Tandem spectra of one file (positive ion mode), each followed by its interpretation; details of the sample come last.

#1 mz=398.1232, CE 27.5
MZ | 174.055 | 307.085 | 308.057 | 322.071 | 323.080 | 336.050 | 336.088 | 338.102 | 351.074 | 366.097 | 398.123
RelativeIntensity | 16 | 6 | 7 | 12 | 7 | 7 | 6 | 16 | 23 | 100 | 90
assignment | C10H8NO2+ | - | C17H10NO5+ (loss of C4H10O2) | C18H12NO5+ (loss of C3H8O2) | - | C18H10NO6+ (loss of C3H10O) | C19H14NO5+ (loss of C2H6O2) | C19H16NO5+ (loss of C2H4O2) | C19H13NO6+• | C20H16NO6+ (loss of CH4O) | C21H20NO7+ precursor
Annotation: The ion is C21H20NO7+.

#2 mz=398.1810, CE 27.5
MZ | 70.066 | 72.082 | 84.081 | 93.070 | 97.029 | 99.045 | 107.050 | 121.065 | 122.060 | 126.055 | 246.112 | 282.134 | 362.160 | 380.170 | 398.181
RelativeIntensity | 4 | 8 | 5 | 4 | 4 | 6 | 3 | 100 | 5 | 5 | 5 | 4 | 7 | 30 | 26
assignment | C4H8N+ | C4H10N+ | C5H10N+ | C7H9+ | - | C5H7O2+ | - | C8H9O+ | C7H8NO+ | C6H8NO2+ | C14H16NO3+ | C14H20NO5+ | C19H24NO6+ (loss of 2 H2O) | C19H26NO7+ (loss of H2O) | C19H28NO8+ precursor
Annotation: The ion is C19H28NO8+.

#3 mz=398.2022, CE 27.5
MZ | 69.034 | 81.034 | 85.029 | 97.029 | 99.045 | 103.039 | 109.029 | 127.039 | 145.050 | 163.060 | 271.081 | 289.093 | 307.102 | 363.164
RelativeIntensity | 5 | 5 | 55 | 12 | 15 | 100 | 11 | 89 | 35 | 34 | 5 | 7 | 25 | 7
assignment | C4H5O+ | C5H5O+ | C4H5O2+ | C5H5O2+ | C5H7O2+ | C4H7O3+ | C6H5O2+ | C6H7O3+ | C6H9O4+ | C6H11O5+ | - | - | - | -
Annotation: Likely formula C16H28O10 ([M+NH4]+, ion C16H32NO10+).
Structure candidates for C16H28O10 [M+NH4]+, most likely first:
  CCC(C)OC1OC(COC(=O)CC(C)(O)CC(=O)O)C(O)C(O)C1O (in silico), p=0.09
  CCCCOC1OC(COC(=O)CC(C)(O)CC(=O)O)C(O)C(O)C1O (in silico), p=0.04
  CC(C)COC1OC(COC(=O)CC(C)(O)CC(=O)O)C(O)C(O)C1O (in silico), p=0.03
  other, p=0.84

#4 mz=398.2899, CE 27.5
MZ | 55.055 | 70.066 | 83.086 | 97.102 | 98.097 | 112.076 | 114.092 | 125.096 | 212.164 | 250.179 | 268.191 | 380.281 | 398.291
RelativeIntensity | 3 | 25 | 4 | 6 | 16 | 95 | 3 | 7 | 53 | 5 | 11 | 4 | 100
assignment | - | C4H8N+ | C6H11+ | C7H13+ | C6H12N+ | C6H10NO+ | - | C8H13O+ | C12H22NO2+ | - | C15H26NO3+ | C22H38NO4+ (loss of H2O) | C22H40NO5+ precursor
Annotation: Likely formula C22H39NO5 ([M+H]+, ion C22H40NO5+).

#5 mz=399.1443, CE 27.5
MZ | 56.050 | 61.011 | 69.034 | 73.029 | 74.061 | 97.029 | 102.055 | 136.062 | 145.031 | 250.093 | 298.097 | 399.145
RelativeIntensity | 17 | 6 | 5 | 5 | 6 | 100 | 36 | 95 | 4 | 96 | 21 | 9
assignment | C3H6N+ | C2H5S+ | C4H5O+ | - | C3H8NO+ | C5H5O2+ | C4H8NO2+ (piece *CCC(N)C(=O)O) | C5H6N5+ protonated adenine | C6H9O2S+ | C10H12N5O3+ (piece *CC1OC(n2cnc3c(N)ncnc32)C(O)C1O) | C11H16N5O3S+ | C15H23N6O5S+ precursor
Annotation: [M]+ of S-adenosyl-L-methionine (C15H23N6O5S); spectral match. C[S+](CCC(N)C(=O)O)CC1OC(n2cnc3c(N)ncnc32)C(O)C1O.

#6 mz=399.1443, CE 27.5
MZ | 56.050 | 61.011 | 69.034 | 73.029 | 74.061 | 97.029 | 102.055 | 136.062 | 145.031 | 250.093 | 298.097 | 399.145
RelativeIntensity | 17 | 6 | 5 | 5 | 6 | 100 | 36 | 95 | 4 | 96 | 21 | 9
assignment | C3H6N+ | C2H5S+ | C4H5O+ | - | C3H8NO+ | C5H5O2+ | C4H8NO2+ (piece *CCC(N)C(=O)O) | C5H6N5+ protonated adenine | C6H9O2S+ | C10H12N5O3+ (piece *CC1OC(n2cnc3c(N)ncnc32)C(O)C1O) | C11H16N5O3S+ | C15H23N6O5S+ precursor
Annotation: [M]+, C15H23N6O5S, n1cnc(N)c2ncn(C3OC(C[S+](C)CCC(N)C(=O)O)C(O)C3O)c12, S-adenosyl-L-methionine [level 2].

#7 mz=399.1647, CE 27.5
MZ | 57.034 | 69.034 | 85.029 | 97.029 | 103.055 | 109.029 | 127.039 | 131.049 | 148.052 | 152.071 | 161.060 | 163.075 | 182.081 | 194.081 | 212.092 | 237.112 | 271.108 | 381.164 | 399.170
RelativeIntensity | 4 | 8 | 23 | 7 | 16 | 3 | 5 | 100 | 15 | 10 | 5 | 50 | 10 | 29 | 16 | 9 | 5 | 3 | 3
assignment | C3H5O+ | C4H5O+ | C4H5O2+ | C5H5O2+ | C8H7+ | - | C6H7O3+ | C9H7O+ | C9H8O2+• | - | C10H9O2+ | C10H11O2+ | - | - | - | C13H17O4+ | - | - | C19H27O9+ precursor
Annotation: The ion is C19H27O9+.

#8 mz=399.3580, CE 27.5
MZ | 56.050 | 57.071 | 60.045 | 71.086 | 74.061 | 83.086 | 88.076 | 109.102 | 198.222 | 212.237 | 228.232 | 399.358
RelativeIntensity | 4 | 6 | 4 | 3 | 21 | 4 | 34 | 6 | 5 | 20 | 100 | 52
assignment | C3H6N+ | C4H9+ | - | - | C3H8NO+ | - | C4H10NO+ | C8H13+ | C13H28N+ | C14H30N+ | C14H30NO+ | C23H47N2O3+ precursor
Annotation: Likely formula C23H46N2O3 ([M+H]+, ion C23H47N2O3+).

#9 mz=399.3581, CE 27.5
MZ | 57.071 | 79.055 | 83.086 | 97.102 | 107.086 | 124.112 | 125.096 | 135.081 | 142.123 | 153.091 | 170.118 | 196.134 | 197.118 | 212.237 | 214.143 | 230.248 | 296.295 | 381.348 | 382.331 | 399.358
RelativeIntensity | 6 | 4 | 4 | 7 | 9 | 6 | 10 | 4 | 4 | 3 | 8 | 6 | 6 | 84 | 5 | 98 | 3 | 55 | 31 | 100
assignment | C4H9+ | - | - | C7H13+ | C8H11+ | C8H14N+ | C8H13O+ | C9H11O+ | - | - | C9H16NO2+ | C11H18NO2+ | C11H17O3+ | C14H30N+ | C11H20NO3+ | C14H32NO+ | - | C23H45N2O2+ (loss of H2O) | C23H44NO3+ (loss of NH3) | C23H47N2O3+ precursor
Annotation: Likely formula C23H46N2O3 ([M+H]+, ion C23H47N2O3+). Class: Fatty Acyls.
Structure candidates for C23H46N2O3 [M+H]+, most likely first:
  CCCCCCCCCCCCN(CCO)C(=O)CCCCCCCC(N)=O (in silico), p=0.12
  other, p=0.88

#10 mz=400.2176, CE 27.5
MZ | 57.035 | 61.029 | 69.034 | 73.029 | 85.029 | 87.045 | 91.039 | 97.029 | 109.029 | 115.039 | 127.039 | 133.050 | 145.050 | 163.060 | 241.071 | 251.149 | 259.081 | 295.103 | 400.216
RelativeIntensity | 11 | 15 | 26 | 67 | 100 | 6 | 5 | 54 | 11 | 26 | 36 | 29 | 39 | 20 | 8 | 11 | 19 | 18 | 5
assignment | C3H5O+ | C2H5O2+ | C4H5O+ | C3H5O2+ | C4H5O2+ | C4H7O2+ | C3H7O3+ | C5H5O2+ | C6H5O2+ | C5H7O3+ | C6H7O3+ | C5H9O4+ | C6H9O4+ | C6H11O5+ | - | C11H23O6+ | - | - | C16H34NO10+ precursor
Annotation: Likely formula C16H30O10 ([M+NH4]+, ion C16H34NO10+). Class: Fatty Acyls.
Structure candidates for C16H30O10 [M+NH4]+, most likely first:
  CC(C)CCOC1OC(COC2OCC(O)C(O)C2O)C(O)C(O)C1O, p=0.10
  CCCCCOC1OC(COC2OCC(O)C(O)C2O)C(O)C(O)C1O (in silico), p=0.08
  other, p=0.82

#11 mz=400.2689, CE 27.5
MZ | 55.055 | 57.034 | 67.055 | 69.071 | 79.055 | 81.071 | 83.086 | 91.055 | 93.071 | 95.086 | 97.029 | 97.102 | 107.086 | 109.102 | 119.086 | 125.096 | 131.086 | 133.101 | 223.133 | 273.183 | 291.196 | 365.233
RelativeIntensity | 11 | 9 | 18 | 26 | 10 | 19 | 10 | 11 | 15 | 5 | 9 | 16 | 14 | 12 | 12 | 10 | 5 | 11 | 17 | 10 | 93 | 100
assignment | C4H7+ | C3H5O+ | C5H7+ | C5H9+ | C6H7+ | C6H9+ | C6H11+ | C7H7+ | C7H9+ | C7H11+ | C5H5O2+ | C7H13+ | C8H11+ | C8H13+ | C9H11+ | C8H13O+ | C10H11+ | C10H13+ | C13H19O3+ | - | C18H27O3+ | C21H33O5+ (loss of H2O + NH3)
Annotation: Likely formula C21H34O6 ([M+NH4]+, ion C21H38NO6+).

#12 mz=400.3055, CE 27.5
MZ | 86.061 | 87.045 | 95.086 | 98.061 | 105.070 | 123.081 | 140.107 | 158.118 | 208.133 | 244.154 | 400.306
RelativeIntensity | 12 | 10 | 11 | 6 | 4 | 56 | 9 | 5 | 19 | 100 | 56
assignment | C4H8NO+ | C4H7O2+ | C7H11+ | C5H8NO+ | C8H9+ | C8H11O+ | C8H14NO+ | C8H16NO2+ | C12H18NO2+ | C12H22NO4+ | C22H42NO5+ precursor
Annotation: C22H42NO5+ fits the precursor and fragments; [M+H]+ of C22H41NO5. Structure not assigned.

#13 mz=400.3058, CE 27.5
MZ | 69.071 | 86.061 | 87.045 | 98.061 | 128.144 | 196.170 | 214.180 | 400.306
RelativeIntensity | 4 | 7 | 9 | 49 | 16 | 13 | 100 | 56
assignment | C5H9+ | C4H8NO+ | C4H7O2+ | C5H8NO+ | C8H18N+ | C12H22NO+ | C12H24NO2+ | C22H42NO5+ precursor
Annotation: Likely formula C22H41NO5 ([M+H]+, ion C22H42NO5+).

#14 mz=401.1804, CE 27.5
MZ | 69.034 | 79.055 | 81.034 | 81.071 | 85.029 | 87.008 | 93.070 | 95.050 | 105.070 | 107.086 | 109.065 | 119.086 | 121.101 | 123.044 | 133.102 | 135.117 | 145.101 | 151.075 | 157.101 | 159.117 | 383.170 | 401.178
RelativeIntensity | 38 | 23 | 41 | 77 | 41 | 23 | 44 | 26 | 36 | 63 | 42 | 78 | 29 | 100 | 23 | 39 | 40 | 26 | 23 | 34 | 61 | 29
assignment | C4H5O+ | C6H7+ | C5H5O+ | C6H9+ | C4H5O2+ | C3H3O3+ | C7H9+ | C6H7O+ | C8H9+ | C8H11+ | C7H9O+ | C9H11+ | C9H13+ | C7H7O2+ | C10H13+ | C10H15+ | C11H13+ | C9H11O2+ | C12H13+ | C12H15+ | C19H27O8+ (loss of H2O) | C19H29O9+ precursor
Annotation: Ion C19H29O9+; neutral C19H28O9, RDBE 6; structure open.

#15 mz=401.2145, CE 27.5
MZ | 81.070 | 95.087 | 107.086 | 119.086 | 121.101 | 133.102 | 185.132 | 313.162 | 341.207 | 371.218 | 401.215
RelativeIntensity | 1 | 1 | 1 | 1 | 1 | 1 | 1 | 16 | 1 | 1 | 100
assignment | - | C7H11+ | - | C9H11+ | C9H13+ | - | - | C14H26NaO6+ (loss of C4H8O2) | - | - | C18H34NaO8+ precursor
Annotation: Likely formula C18H34O8 ([M+Na]+, ion C18H34NaO8+).

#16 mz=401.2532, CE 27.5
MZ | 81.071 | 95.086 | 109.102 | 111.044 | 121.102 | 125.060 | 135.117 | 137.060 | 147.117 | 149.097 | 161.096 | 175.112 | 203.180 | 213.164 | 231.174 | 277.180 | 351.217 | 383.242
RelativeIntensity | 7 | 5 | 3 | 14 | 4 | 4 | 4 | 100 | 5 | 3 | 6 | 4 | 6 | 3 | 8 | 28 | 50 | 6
assignment | C6H9+ | C7H11+ | - | C6H7O2+ | C9H13+ | - | - | C8H9O2+ | C11H15+ | - | C11H13O+ | - | C15H23+ | - | - | - | C20H31O5+ (loss of CH6O2) | C21H35O6+ (loss of H2O)
Annotation: Level 4: C21H36O7 | [M+H]+.

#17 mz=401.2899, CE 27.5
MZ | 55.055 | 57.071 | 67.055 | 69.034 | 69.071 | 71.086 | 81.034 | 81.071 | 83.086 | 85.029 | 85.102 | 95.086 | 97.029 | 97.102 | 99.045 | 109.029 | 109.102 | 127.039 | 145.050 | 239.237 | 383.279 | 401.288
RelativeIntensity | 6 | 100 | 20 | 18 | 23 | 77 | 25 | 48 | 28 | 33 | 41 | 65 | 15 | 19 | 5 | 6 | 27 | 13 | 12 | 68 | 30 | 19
assignment | C4H7+ | C4H9+ | C5H7+ | C4H5O+ | C5H9+ | C5H11+ | C5H5O+ | C6H9+ | C6H11+ | C4H5O2+ | C6H13+ | C7H11+ | C5H5O2+ | C7H13+ | C5H7O2+ | C6H5O2+ | C8H13+ | C6H7O3+ | C6H9O4+ | C16H31O+ | C22H39O5+ (loss of H2O) | C22H41O6+ precursor
Annotation: The ion is C22H41O6+.

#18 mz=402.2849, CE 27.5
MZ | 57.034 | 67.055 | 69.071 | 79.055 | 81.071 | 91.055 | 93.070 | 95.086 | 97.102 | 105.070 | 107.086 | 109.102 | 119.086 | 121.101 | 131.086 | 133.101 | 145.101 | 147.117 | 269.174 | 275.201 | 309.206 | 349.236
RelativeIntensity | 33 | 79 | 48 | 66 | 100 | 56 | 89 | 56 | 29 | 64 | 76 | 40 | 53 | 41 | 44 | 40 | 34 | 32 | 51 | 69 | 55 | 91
assignment | C3H5O+ | C5H7+ | C5H9+ | C6H7+ | C6H9+ | C7H7+ | C7H9+ | C7H11+ | C7H13+ | C8H9+ | C8H11+ | C8H13+ | C9H11+ | C9H13+ | C10H11+ | C10H13+ | C11H13+ | C11H15+ | C15H25O4+ | C18H27O2+ | C18H29O4+ (loss of C3H11NO2) | -
Annotation: Likely formula C21H36O6 ([M+NH4]+, ion C21H40NO6+).

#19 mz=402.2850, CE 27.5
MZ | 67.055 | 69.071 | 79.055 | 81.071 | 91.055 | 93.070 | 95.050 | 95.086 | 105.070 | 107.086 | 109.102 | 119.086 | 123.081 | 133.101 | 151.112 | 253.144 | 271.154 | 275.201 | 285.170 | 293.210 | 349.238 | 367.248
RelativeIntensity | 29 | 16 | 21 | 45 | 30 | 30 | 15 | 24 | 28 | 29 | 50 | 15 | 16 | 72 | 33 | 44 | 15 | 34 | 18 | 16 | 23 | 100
assignment | C5H7+ | C5H9+ | C6H7+ | C6H9+ | C7H7+ | C7H9+ | C6H7O+ | C7H11+ | C8H9+ | C8H11+ | C8H13+ | C9H11+ | C8H11O+ | C10H13+ | C10H15O+ | - | C14H23O5+ | C18H27O2+ | C15H25O5+ | - | C21H33O4+ (loss of 2 H2O + NH3) | C21H35O5+ (loss of H2O + NH3)
Annotation: Likely formula C21H36O6 ([M+NH4]+, ion C21H40NO6+).

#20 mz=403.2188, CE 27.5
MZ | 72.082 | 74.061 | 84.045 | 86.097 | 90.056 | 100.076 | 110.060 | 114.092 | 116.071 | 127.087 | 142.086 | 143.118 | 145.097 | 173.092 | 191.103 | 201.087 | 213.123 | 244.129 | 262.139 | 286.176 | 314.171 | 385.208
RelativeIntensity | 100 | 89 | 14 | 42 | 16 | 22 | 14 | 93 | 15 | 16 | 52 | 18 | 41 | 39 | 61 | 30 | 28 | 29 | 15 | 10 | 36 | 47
assignment | C4H10N+ | C3H8NO+ | C4H6NO+ | C5H12N+ | C3H8NO2+ | C5H10NO+ | C6H8NO+ | C6H12NO+ | C5H10NO2+ | C6H11N2O+ | C7H12NO2+ | C7H15N2O+ | C6H13N2O2+ | C7H13N2O3+ | C7H15N2O4+ | C8H13N2O4+ | C10H17N2O3+ | C10H18N3O4+ | C10H20N3O5+ | C13H24N3O4+ | C14H24N3O5+ (loss of C3H7NO2) | C17H29N4O6+ (loss of H2O)
Annotation: Likely formula C17H30N4O7 ([M+H]+, ion C17H31N4O7+).
Structure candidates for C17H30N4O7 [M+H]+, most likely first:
  CC(=O)NC(C(=O)NC(C)C(=O)NC(C(=O)NC(C)C(=O)O)C(C)O)C(C)C (in silico), p=0.13
  other, p=0.87

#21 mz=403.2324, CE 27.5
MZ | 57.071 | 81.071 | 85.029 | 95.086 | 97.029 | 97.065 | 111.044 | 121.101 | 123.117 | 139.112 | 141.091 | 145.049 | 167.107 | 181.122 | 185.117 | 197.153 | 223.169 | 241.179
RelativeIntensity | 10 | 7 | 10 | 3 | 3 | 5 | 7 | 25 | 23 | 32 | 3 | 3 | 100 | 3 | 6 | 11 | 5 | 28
assignment | C4H9+ | C6H9+ | C4H5O2+ | - | - | C6H9O+ | C6H7O2+ | C9H13+ | C9H15+ | C9H15O+ | - | - | C10H15O2+ | - | C10H17O3+ | C12H21O2+ | C14H23O2+ | C14H25O3+
Annotation: The ion is C20H35O8+.

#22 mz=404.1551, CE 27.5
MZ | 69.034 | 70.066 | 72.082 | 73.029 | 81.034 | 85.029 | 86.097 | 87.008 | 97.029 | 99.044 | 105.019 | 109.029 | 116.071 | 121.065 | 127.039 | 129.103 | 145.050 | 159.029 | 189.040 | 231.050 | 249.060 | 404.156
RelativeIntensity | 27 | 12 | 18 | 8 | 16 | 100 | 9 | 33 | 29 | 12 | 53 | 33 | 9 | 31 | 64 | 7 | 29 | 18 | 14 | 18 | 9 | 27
assignment | C4H5O+ | - | - | C3H5O2+ | C5H5O+ | C4H5O2+ | - | C3H3O3+ | C5H5O2+ | C5H7O2+ | C3H5O4+ | C6H5O2+ | - | C8H9O+ | C6H7O3+ | - | C6H9O4+ | C6H7O5+ | C7H9O6+ | C9H11O7+ | C9H13O8+ | C17H26NO10+ precursor
Annotation: The ion is C17H26NO10+.

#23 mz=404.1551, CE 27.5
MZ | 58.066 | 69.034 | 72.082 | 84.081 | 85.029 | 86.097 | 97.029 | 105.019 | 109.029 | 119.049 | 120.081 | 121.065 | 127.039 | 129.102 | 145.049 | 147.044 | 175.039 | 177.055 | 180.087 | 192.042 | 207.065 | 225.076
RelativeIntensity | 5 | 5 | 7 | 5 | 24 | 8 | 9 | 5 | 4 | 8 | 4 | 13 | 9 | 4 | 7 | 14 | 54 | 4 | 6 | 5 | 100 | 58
assignment | - | C4H5O+ | - | - | C4H5O2+ | - | C5H5O2+ | C3H5O4+ | - | C8H7O+ | - | C8H9O+ | C6H7O3+ | - | C6H9O4+ | C9H7O2+ | C10H7O3+ | - | C6H14NO5+ | - | C11H11O4+ | C11H13O5+
Annotation: The ion is C17H26NO10+.

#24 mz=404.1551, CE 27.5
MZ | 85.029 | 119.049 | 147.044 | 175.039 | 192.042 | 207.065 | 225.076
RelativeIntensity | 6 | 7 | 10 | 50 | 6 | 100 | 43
assignment | C4H5O2+ | C8H7O+ | C9H7O2+ | C10H7O3+ | - | C11H11O4+ | C11H13O5+
Annotation: Level 3: related to the [M+NH4]+ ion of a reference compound, COC(=O)C1=COC(OC2OC(CO)C(O)C(O)C2O)C2C(C)CC(=O)C12O, with -H2O (-18.0106 Da). Ion formula C17H26NO10+. The scaffold is a hypothesis.

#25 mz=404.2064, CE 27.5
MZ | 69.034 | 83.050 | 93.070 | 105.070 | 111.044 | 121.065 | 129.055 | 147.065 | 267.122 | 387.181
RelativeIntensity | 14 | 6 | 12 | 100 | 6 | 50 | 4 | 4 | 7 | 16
assignment | C4H5O+ | C5H7O+ | C7H9+ | C8H9+ | C6H7O2+ | C8H9O+ | - | - | C14H19O5+ | C22H27O6+ (loss of NH3)
Annotation: Likely formula C22H26O6 ([M+NH4]+, ion C22H30NO6+).
Structure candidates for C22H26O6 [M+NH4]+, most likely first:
  Cc1ccc(C2OC3COC(c4ccc(C)cc4)OC3C(C(O)CO)O2)cc1, p=0.47
  Cc1ccc(C2OCC(C(O)C(O)C3COC(c4ccc(C)cc4)O3)O2)cc1, p=0.09
  Cc1ccccc1C1OC2COC(c3ccccc3C)OC2C(C(O)CO)O1, p=0.04
  Cc1ccc(C2OCC(C3OC(c4ccc(C)cc4)OC3C(O)CO)O2)cc1, p=0.03
  other, p=0.37

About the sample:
Study organism: Astragalus membranaceus
Mass spectrometer: Q Exactive
Study: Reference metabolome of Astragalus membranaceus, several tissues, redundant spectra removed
